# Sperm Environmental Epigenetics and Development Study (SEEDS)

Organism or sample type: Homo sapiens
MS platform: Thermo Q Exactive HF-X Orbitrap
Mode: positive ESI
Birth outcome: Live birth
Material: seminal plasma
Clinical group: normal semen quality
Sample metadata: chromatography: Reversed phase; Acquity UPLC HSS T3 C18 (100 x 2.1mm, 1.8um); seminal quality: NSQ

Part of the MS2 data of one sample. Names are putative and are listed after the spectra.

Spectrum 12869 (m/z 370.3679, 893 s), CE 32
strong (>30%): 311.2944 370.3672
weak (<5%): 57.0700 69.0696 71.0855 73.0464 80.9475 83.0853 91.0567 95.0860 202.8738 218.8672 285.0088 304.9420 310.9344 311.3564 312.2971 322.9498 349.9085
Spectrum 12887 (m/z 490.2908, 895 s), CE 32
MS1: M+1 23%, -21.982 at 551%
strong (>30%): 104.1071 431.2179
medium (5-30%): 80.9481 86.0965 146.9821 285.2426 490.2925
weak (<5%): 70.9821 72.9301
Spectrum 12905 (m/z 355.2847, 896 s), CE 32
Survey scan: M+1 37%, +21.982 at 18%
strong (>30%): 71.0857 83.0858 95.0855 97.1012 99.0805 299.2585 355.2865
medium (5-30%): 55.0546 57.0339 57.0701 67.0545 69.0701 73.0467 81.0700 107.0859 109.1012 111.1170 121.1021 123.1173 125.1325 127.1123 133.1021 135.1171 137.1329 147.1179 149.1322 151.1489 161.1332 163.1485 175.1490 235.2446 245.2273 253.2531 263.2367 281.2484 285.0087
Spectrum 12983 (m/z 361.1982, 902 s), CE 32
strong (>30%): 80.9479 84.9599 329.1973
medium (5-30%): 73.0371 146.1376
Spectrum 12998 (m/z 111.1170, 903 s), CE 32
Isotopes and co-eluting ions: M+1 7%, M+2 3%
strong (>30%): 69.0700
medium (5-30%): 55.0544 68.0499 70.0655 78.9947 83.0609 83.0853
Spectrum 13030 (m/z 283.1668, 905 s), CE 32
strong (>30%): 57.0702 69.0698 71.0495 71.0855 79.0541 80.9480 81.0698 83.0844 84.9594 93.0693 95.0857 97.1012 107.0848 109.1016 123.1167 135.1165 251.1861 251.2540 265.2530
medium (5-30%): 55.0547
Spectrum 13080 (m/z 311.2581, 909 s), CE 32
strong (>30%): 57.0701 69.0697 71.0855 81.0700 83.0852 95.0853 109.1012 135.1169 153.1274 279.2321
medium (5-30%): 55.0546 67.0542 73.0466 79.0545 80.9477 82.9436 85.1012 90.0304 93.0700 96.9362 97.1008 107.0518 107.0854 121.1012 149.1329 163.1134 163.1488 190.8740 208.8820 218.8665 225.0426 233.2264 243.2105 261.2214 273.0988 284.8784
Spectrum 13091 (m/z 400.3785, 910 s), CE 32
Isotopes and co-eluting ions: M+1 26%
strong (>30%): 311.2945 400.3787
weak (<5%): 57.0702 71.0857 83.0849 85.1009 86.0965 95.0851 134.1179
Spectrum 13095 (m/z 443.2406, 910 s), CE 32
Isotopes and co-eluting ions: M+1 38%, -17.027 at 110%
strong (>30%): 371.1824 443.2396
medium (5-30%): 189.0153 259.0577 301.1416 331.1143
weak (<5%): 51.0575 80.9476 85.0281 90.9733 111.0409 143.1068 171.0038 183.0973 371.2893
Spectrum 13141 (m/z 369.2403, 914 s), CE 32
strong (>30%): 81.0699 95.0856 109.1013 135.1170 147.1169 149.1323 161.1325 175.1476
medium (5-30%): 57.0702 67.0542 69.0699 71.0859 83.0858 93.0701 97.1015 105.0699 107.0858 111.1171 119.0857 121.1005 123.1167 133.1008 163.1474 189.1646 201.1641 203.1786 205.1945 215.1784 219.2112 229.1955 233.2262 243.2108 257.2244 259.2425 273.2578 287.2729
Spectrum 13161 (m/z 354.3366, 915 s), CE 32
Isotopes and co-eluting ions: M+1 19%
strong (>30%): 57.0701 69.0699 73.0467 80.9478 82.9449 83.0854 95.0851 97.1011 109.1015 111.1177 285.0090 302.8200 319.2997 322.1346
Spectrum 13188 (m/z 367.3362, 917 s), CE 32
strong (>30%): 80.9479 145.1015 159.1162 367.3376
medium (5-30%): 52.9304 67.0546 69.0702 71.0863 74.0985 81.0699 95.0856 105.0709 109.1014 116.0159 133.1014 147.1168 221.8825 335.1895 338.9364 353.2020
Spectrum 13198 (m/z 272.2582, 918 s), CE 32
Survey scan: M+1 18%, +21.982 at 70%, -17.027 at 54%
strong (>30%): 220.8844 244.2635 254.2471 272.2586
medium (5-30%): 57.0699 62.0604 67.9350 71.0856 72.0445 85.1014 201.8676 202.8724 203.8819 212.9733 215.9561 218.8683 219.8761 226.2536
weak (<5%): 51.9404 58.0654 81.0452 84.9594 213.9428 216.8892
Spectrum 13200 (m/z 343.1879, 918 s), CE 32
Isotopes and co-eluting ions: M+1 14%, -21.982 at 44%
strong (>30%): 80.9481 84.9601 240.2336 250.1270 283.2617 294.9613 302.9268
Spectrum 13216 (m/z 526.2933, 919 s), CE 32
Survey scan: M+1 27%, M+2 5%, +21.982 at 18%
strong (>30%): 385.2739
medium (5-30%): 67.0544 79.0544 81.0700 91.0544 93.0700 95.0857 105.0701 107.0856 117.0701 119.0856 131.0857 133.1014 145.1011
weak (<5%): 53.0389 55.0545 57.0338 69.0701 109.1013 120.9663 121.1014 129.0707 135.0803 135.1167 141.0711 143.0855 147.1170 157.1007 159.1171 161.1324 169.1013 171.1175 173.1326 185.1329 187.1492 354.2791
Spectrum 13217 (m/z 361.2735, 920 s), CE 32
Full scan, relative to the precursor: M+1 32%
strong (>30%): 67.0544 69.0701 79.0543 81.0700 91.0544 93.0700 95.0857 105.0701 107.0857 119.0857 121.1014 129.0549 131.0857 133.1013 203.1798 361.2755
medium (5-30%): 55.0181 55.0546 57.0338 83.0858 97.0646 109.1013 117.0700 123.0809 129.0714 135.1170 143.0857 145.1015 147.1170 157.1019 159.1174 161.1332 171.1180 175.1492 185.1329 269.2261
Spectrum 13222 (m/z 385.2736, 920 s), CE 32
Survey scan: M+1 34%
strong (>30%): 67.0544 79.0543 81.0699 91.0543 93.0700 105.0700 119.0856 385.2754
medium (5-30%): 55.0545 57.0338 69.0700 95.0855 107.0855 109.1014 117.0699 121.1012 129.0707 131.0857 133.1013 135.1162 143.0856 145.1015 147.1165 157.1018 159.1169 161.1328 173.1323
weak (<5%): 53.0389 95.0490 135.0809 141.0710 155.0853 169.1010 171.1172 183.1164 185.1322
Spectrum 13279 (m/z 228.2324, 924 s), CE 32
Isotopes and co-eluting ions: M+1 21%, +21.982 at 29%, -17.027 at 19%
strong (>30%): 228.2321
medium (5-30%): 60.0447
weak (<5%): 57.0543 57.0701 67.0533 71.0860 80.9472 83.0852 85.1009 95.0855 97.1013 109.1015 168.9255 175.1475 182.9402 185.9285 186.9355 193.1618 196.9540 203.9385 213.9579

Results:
12869 (370.3679): Ion C23H48NO2+, likely [M]+ of C23H48NO2; structure open. Confidence 0.99.
Possible structures for C23H48NO2 [M]+ (probability): Choline stearate, CCCCCCCCCCCCCCCCCC(=O)OCC[N+](C)(C)C (63%) | not listed (37%)
12887 (490.2908): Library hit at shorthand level: LPC 14:0 | C22H46NO7P | [M+Na]+. The spectrum gives chain length, not branching or attachment site.
12905 (355.2847): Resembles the [M+H]+ spectrum of MG 18:3 (m/z 353.2686); the precursor differs by +H2. Likely C21H38O4, observed as [M+H]+. The scaffold is a hypothesis.
12983 (361.1982): Unassigned.
12998 (111.1170): Composition C8H15+; not identified further. Confidence 1.00.
Possible structures for C8H16O [M+H-H2O]+ (probability): Octanal, CCCCCCCC=O (7%) | 1-Octen-3-ol, C=CC(O)CCCCC (6%) | 2-Octen-4-ol, CC=CC(O)CCCC (5%) | 3-Octen-2-ol, CCCCC=CC(C)O (4%) | not listed (78%)
13030 (283.1668): Composition C17H24NaO2+; not identified further. Another ion of the same compound would help confirm this. Confidence 0.97.
13080 (311.2581): Composition C19H35O3+; not identified further. Confidence 0.99.
13091 (400.3785): Ion C24H50NO3+, likely [M]+ of C24H50NO3; structure open.
Possible structures for C24H50NO3 [M]+ (probability): 2-hydroxyethyl-dimethyl-(2-octadecanoyloxyethyl)azanium, CCCCCCCCCCCCCCCCCC(=O)OCC[N+](C)(C)CCO (49%) | not listed (51%)
13095 (443.2406): Ion C24H36NaO6+, likely [M+Na]+ of C24H36O6; structure open. Likely class: Benzene and substituted derivatives.
13141 (369.2403): Ion C22H34NaO3+, likely [M+Na]+ of C22H34O3; structure open. Likely class: Steroids and steroid derivatives. Confidence 0.94.
Possible structures for C22H34O3 [M+Na]+ (probability): 3Beta-Hydroxy-23,24-Bisnorchol-5-Enic Acid, CC(C(=O)O)C1CCC2C3CC=C4CC(O)CCC4(C)C3CCC12C (12%) | Androstanolone propionate, CCC(=O)OC1CCC2C3CCC4CC(=O)CCC4(C)C3CCC12C (7%) | COC(=O)CC1CCC2C3CC=C4CC(O)CCC4(C)C3CCC12C (5%) | not listed (76%)
13161 (354.3366): Composition C22H44NO2+; not identified further.
Possible structures for C22H40O2 [M+NH4]+ (probability): [(E)-nonadec-8-enyl] prop-2-enoate, C=CC(=O)OCCCCCCCC=CCCCCCCCCCC (21%) | not listed (79%)
13188 (367.3362): Composition C27H43+; not identified further. Likely class: Steroids and steroid derivatives.
Possible structures for C27H46O2 [M+H-2H2O]+ (probability): 4beta-hydroxy-cholesterol (LMST01010014), CC(C)CCCC(C)C1CCC2C3CC=C4C(O)C(O)CCC4(C)C3CCC12C (24%) | 25-Hydroxycholesterol, CC(CCCC(C)(C)O)C1CCC2C3CC=C4CC(O)CCC4(C)C3CCC12C (12%) | 7alpha-Hydroxycholesterol, CC(C)CCCC(C)C1CCC2C3C(O)C=C4CC(O)CCC4(C)C3CCC12C (11%) | cholest-5-ene-3beta,24-diol, CC(C)C(O)CCC(C)C1CCC2C3CC=C4CC(O)CCC4(C)C3CCC12C (9%) | 20S-Hydroxycholesterol, CC(C)CCCC(C)(O)C1CCC2C3CC=C4CC(O)CCC4(C)C3CCC21C (6%) | not listed (38%)
13198 (272.2582): Peaks explained: 254.2471 C16H32NO+, 244.2635 C15H34NO+. Composition C16H34NO2+; not identified further. Confidence 0.95.
13200 (343.1879): Unknown.
13216 (526.2933): LPE 22:6, C27H44NO7P, [M+H]+; lysophosphatidylethanolamine by its class-specific fragments. Double-bond position and branching are not determined.
13217 (361.2735): Main product ions: 119.0857 C9H11+, 91.0544 C7H7+, 67.0544 C5H7+. Composition C23H37O3+; not identified further. Confidence 1.00.
13222 (385.2736): Fragments: 93.0700 C7H9+, 91.0543 C7H7+. Composition C25H37O3+; not identified further. Confidence 0.99.
13279 (228.2324): Ion C14H30NO+, likely [M+H]+ of C14H29NO; structure open.
Possible structures for C14H29NO [M+H]+ (probability): N-dodecylacetamide, CCCCCCCCCCCCNC(C)=O (33%) | not listed (67%)
